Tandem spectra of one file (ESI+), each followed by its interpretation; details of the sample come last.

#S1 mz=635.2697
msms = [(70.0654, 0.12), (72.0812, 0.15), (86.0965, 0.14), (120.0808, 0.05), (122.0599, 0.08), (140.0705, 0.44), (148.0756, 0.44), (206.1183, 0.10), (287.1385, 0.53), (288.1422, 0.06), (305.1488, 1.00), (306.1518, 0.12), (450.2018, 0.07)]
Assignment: Likely formula C33H38N4O9 ([M+H]+, ion C33H39N4O9+). Retention time: 2.9 min.

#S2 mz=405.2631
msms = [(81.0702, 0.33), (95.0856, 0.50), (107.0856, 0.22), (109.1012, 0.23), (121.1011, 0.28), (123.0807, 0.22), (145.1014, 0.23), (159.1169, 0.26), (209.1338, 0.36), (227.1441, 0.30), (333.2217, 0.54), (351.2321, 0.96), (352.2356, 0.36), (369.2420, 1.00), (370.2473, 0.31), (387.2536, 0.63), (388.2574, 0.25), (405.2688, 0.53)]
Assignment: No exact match. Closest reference: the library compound, CC(CCC(=O)O)C1CCC2C3C(=O)C(O)C4CC(O)CCC4(C)C3CCC12C ([M+H]+ 407.2792), shifted by -2.0157 (-H2). Formula C24H36O5, [M+H]+. The link is tentative. Retention time: 3.4 min.

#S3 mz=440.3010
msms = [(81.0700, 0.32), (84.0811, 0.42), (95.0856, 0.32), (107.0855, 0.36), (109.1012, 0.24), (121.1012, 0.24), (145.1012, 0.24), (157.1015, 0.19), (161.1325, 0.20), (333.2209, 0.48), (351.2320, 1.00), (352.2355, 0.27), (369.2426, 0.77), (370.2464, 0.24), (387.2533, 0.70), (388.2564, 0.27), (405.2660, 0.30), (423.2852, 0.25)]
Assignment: Composition C24H42NO6+; not identified further. Class: Steroids and steroid derivatives. Retention time: 3.4 min.

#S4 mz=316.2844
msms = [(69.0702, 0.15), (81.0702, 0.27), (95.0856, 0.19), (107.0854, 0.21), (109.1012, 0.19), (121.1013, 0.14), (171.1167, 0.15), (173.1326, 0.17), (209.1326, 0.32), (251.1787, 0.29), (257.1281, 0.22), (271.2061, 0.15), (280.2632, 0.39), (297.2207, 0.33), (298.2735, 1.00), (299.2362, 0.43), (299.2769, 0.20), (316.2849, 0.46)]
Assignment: Composition C18H38NO3+; not identified further. Retention time: 3.5 min.

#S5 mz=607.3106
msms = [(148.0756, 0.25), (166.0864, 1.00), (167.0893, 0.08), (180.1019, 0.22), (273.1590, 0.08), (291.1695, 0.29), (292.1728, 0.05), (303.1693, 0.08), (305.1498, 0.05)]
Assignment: Likely formula C33H42N4O7 ([M+H]+, ion C33H43N4O7+). Class: Tetrapyrroles and derivatives. Retention time: 3.9 min.

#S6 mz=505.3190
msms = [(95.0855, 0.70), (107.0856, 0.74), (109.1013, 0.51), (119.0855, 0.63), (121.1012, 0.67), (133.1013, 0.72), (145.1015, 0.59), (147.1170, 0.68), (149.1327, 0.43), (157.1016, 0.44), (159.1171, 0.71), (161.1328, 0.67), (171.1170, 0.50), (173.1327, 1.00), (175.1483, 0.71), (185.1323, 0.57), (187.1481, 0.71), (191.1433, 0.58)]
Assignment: Likely formula C29H44O7 ([M+H]+, ion C29H45O7+). Retention time: 3.9 min.

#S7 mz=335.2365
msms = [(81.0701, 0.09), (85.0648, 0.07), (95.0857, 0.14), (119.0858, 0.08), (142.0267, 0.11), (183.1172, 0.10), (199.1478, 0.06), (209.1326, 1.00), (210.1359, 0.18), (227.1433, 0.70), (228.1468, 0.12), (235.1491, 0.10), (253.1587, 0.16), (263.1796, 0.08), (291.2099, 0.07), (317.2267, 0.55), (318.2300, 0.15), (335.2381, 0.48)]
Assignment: Tentative composition C24H31O+. Retention time: 4.0 min.

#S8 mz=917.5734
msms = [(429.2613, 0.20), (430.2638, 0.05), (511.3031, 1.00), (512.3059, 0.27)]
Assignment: Not annotated. Retention time: 4.0 min.

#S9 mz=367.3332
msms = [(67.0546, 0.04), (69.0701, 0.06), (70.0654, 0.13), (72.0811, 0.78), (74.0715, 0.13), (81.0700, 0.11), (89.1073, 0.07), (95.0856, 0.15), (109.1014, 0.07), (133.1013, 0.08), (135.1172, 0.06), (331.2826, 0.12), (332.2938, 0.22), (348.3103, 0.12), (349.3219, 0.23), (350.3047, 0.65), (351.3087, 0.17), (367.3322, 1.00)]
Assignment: Composition C22H43N2O2+; not identified further. Retention time: 4.2 min.

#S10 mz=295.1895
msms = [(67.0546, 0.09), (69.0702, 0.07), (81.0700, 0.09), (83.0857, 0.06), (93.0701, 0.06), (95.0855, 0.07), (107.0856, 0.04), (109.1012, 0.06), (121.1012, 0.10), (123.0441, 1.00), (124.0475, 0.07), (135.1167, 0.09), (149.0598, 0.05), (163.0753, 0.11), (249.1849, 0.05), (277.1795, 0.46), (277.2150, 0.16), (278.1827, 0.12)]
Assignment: Likely formula C17H26O4 ([M+H]+, ion C17H27O4+). Retention time: 4.4 min.
Candidates for C17H26O4 [M+H]+, with the chance of each: O=C(O)CCCCCCCCCCc1cc(O)cc(O)c1 (in silico): 0.20; 11-(3,4-dihydroxyphenyl)undecanoic acid, O=C(O)CCCCCCCCCCc1ccc(O)c(O)c1: 0.04; none of these: 0.76

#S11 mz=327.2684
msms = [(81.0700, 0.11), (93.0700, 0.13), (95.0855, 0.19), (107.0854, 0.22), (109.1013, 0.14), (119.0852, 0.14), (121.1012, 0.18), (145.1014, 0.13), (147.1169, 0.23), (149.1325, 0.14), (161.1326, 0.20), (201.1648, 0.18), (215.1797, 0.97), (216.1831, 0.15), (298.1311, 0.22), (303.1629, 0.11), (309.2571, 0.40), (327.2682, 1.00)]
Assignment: Composition C23H35O+; not identified further. Class: Steroids and steroid derivatives. Retention time: 4.5 min.

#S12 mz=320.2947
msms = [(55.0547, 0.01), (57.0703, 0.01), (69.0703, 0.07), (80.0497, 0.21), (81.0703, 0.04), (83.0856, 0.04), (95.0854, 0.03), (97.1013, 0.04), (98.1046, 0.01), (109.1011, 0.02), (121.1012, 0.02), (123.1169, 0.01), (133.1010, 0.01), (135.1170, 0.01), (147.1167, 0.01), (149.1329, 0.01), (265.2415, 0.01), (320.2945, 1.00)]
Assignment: Composition C21H38NO+; not identified further. Retention time: 4.5 min.

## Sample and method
Sample origin: Mus musculus
Mass spectrometer: Q Exactive
Study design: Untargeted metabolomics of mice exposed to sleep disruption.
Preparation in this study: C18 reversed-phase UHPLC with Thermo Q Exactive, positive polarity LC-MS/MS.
Treatment: sleep disruption (group not specified)
Strain: C57BL/6N
Method: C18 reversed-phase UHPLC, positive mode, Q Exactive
Dataset: ONR MouseStudy
